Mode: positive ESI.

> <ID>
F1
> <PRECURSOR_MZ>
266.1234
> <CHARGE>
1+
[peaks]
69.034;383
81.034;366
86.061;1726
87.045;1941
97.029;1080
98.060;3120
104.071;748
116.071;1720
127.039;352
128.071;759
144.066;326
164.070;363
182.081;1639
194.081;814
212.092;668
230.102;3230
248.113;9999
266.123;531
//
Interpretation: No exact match. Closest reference: a known compound, O=CC(NCC(O)CO)C(O)C(O)C(O)CO ([M+H]+ 254.1234), shifted by +12.0000 (+C). 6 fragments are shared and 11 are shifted. Likely C10H19NO7, observed as [M+H]+. The link is tentative. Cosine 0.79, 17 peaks. Observed at 0.3 min.
Annotated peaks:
m/z 266.123 precursor
m/z 248.113 C10H18NO6+ (H2O lost)
m/z 230.102 C10H16NO5+ (2 H2O lost)
m/z 212.092 C10H14NO4+ (3 H2O lost)
m/z 194.081 C10H12NO3+ (H8O4 lost)
m/z 182.081 C9H12NO3+ (CH8O4 lost)
m/z 164.070 C9H10NO2+
m/z 144.066 C6H10NO3+
m/z 128.071 C6H10NO2+
m/z 127.039 C6H7O3+
m/z 116.071 C5H10NO2+
m/z 104.071 C4H10NO2+
m/z 98.060 C5H8NO+
m/z 97.029 C5H5O2+
m/z 86.061 C4H8NO+

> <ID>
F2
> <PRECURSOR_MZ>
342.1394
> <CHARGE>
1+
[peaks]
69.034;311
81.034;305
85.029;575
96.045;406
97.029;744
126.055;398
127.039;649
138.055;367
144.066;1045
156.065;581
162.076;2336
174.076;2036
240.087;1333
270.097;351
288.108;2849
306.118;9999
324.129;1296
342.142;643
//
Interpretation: Ion C12H24NO10+, likely [M+H]+ of C12H23NO10; structure open. Estimated probability 0.99. Observed at 0.3 min.
Annotated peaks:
m/z 342.142 precursor
m/z 324.129 C12H22NO9+ (H2O lost)
m/z 306.118 C12H20NO8+ (2 H2O lost)
m/z 288.108 C12H18NO7+ (3 H2O lost)
m/z 240.087 C11H14NO5+
m/z 174.076 C7H12NO4+
m/z 162.076 C6H12NO4+
m/z 156.065 C7H10NO3+
m/z 144.066 C6H10NO3+
m/z 127.039 C6H7O3+
m/z 97.029 C5H5O2+
m/z 96.045 C5H6NO+
m/z 85.029 C4H5O2+

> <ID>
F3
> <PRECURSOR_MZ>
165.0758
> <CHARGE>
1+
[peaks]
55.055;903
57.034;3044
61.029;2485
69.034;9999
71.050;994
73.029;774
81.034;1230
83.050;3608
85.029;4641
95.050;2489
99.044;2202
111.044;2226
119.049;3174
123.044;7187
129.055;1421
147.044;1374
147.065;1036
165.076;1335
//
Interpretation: Composition C6H13O5+; not identified further. Class: Organooxygen compounds. Estimated probability 1.00. Observed at 0.3 min.
Annotated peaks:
m/z 165.076 precursor
m/z 147.065 C6H11O4+ (H2O lost)
m/z 129.055 C6H9O3+ (2 H2O lost)
m/z 111.044 C6H7O2+ (3 H2O lost)
m/z 99.044 C5H7O2+ (CH6O3 lost)
m/z 85.029 C4H5O2+ (C2H8O3 lost)
m/z 83.050 C5H7O+ (CH6O4 lost)
m/z 81.034 C5H5O+ (CH8O4 lost)
m/z 73.029 C3H5O2+ (C3H8O3 lost)
m/z 71.050 C4H7O+ (C2H6O4 lost)
m/z 69.034 C4H5O+ (C2H8O4 lost)
m/z 61.029 C2H5O2+
m/z 57.034 C3H5O+
m/z 55.055 C4H7+
Ranked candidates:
30% Mannitol, OCC(O)C(O)C(O)C(O)CO as [M+H-H2O]+
8% 1,5-anhydro-glucitol, OCC1OCC(O)C(O)C1O as [M+H]+
4% 2-(hydroxymethyl)pentane-1,2,3,4,5-pentol, OCC(O)C(O)C(O)(CO)CO as [M+H-H2O]+
3% OCC(O)C(O)C(O)CC(O)O as [M+H-H2O]+ (in silico)
55% none of these

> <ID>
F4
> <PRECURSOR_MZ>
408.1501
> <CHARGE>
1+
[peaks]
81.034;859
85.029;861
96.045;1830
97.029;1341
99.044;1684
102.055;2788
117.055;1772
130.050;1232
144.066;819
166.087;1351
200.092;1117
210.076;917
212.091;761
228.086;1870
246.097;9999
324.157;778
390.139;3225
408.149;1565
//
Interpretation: Ion formula probably C16H26NO11+. Estimated probability 0.89. Observed at 0.4 min.
Annotated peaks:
m/z 408.149 precursor
m/z 390.139 C16H24NO10+ (H2O lost)
m/z 246.097 C10H16NO6+
m/z 228.086 C10H14NO5+
m/z 210.076 C10H12NO4+
m/z 200.092 C9H14NO4+
m/z 166.087 C9H12NO2+
m/z 144.066 C6H10NO3+
m/z 130.050 C5H8NO3+
m/z 117.055 C5H9O3+
m/z 102.055 C4H8NO2+
m/z 99.044 C5H7O2+
m/z 97.029 C5H5O2+
m/z 96.045 C5H6NO+
m/z 85.029 C4H5O2+
m/z 81.034 C5H5O+

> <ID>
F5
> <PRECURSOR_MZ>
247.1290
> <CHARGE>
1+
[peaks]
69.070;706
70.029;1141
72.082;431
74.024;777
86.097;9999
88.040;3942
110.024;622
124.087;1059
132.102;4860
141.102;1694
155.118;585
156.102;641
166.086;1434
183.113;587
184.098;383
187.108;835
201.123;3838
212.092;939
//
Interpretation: Ion C10H19N2O5+, likely [M+H]+ of C10H18N2O5; structure open. Estimated probability 0.95. Observed at 0.4 min.
Annotated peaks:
m/z 212.092 C10H14NO4+ (H2O + NH3 lost)
m/z 201.123 C9H17N2O3+ (CH2O2 lost)
m/z 187.108 C8H15N2O3+ (C2H4O2 lost)
m/z 183.113 C9H15N2O2+ (CH2O2 + H2O lost)
m/z 166.086 C9H12NO2+ (CH7NO3 lost)
m/z 156.102 C8H14NO2+ (C2H5NO3 lost)
m/z 155.118 C8H15N2O+ (C2H4O4 lost)
m/z 141.102 C7H13N2O+
m/z 132.102 C6H14NO2+
m/z 110.024 C5H4NO2+
m/z 88.040 C3H6NO2+
m/z 86.097 C5H12N+
m/z 74.024 C2H4NO2+
m/z 72.082 C4H10N+
m/z 70.029 C3H4NO+
m/z 69.070 C5H9+
Ranked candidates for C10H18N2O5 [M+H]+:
43% beta-Aspartylleucine, CC(C)CC(NC(=O)CC(N)C(=O)O)C(=O)O
3% Asp-Ile, CCC(C)C(NC(=O)C(N)CC(=O)O)C(=O)O
54% none of these

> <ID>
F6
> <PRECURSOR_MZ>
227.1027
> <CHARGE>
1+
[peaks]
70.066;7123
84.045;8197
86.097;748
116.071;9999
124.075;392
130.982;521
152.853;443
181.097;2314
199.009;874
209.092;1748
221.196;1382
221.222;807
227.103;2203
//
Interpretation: C10H14N2O4, seen as [M+H]+. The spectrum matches PyroGlu-Pro, O=C1CCC(C(=O)N2CCCC2C(=O)O)N1 (MSI level 2). Class: Organic acids and derivatives / Carboxylic acids and derivatives. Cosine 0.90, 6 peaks. Observed at 0.5 min.
Annotated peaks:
m/z 227.103 precursor
m/z 209.092 C10H13N2O3+ (H2O lost)
m/z 181.097 C9H13N2O2+ (CH2O2 lost)
m/z 116.071 C5H10NO2+
m/z 86.097 C5H12N+
m/z 84.045 C4H6NO+ (*C1CCC(=O)N1)
m/z 70.066 C4H8N+ pyrrolinium (proline/pyrrolidine immonium)

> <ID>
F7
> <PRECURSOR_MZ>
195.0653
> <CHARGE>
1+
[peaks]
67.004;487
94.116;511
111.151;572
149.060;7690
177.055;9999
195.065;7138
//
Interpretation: Ion C10H11O4+, likely [M+H]+ of C10H10O4; structure open. Estimated probability 0.84. Observed at 1.7 min.
Annotated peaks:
m/z 195.065 precursor
m/z 177.055 C10H9O3+ (H2O lost)
m/z 149.060 C9H9O2+ (CH2O2 lost)
Ranked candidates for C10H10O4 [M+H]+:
7% 3-hydroxy-6-methoxy-3-methyl-2-benzofuran-1-one, COc1ccc2c(c1)C(=O)OC2(C)O
5% 6-Hydroxymellein, CC1Cc2cc(O)cc(O)c2C(=O)O1
88% none of these

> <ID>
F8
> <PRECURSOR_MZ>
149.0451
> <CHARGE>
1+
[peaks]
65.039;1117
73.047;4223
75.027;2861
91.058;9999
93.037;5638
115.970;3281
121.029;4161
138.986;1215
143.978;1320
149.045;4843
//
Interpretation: No annotation. Observed at 2.0 min.

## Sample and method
Organisms in the study include: Botrytis cinerea, Bacillus subtilis
Acquired on: Q Exactive HF
Method: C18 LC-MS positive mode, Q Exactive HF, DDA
Dataset: Botrytis-Bacillus - Interaction
